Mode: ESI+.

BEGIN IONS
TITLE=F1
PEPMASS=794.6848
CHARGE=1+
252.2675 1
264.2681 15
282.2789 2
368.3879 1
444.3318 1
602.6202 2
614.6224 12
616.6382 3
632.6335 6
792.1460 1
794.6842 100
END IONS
Likely formula C48H93NO8 ([M+H-H2O]+, ion C48H92NO7+). Estimated probability 0.99. Observed at 501 s.
Peak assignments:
  252.2675: C17H34N+
  264.2681: C18H34N+
  282.2789: C18H36NO+
  368.3879: C24H50NO+
  602.6202: C41H80NO+
  614.6224: C42H80NO+
  616.6382: C42H82NO+
  632.6335: C42H82NO2+
  794.6842: C48H92NO7+ (precursor)

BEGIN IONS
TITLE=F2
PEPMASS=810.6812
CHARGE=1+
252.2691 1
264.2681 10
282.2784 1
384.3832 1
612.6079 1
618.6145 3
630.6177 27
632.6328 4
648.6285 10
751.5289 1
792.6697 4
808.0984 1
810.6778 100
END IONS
hexosylceramide; HexCer 18:1;O2/24:1; C48H91NO8; [M+H]+. Observed at 498 s.
Peak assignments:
  252.2691: C17H34N+
  264.2681: C18H34N+
  384.3832: C24H50NO2+
  618.6145: C41H80NO2+
  630.6177: C42H80NO2+
  632.6328: C42H82NO2+
  648.6285: C42H82NO3+
  792.6697: C48H90NO7+ (loss of H2O)
  810.6778: C48H92NO8+ (precursor)

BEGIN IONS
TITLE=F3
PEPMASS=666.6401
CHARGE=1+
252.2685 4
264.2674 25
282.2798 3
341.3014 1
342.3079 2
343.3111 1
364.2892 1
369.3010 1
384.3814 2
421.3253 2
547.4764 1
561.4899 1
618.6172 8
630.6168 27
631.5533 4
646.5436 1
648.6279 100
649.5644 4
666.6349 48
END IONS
[M+H]+ of Cer 42:1;O3, C42H83NO4. Estimated probability 0.99. Observed at 497 s.
Peak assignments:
  252.2685: C17H34N+
  264.2674: C18H34N+
  618.6172: C41H80NO2+ (loss of CH4O2)
  630.6168: C42H80NO2+ (loss of 2 H2O)
  648.6279: C42H82NO3+ (loss of H2O)
  666.6349: C42H84NO4+ (precursor)

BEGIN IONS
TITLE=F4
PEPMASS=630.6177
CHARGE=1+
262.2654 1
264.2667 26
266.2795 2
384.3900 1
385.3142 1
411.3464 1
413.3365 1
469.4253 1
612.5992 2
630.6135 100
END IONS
Precursor ion composition C42H80NO2+; no structure assigned. May be an in-source fragment of F2. Observed at 497 s.
Peak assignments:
  264.2667: C18H34N+
  630.6135: C42H80NO2+ (precursor)

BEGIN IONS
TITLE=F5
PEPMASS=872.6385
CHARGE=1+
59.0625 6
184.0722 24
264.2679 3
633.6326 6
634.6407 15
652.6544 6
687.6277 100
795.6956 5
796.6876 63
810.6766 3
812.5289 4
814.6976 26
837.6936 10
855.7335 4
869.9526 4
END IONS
[M+H]+ of PS 42:2, C48H90NO10P (rule-based lipid annotation). Observed at 499 s.
Peak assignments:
  633.6326: C46H81+
  687.6277: C45H83O4+

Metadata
Organism: Mus musculus
Treatment: high-fat diet plus streptozotocin
Strain: C57BL/6
Material: sciatic nerve
Time: 24 weeks of age
Dataset: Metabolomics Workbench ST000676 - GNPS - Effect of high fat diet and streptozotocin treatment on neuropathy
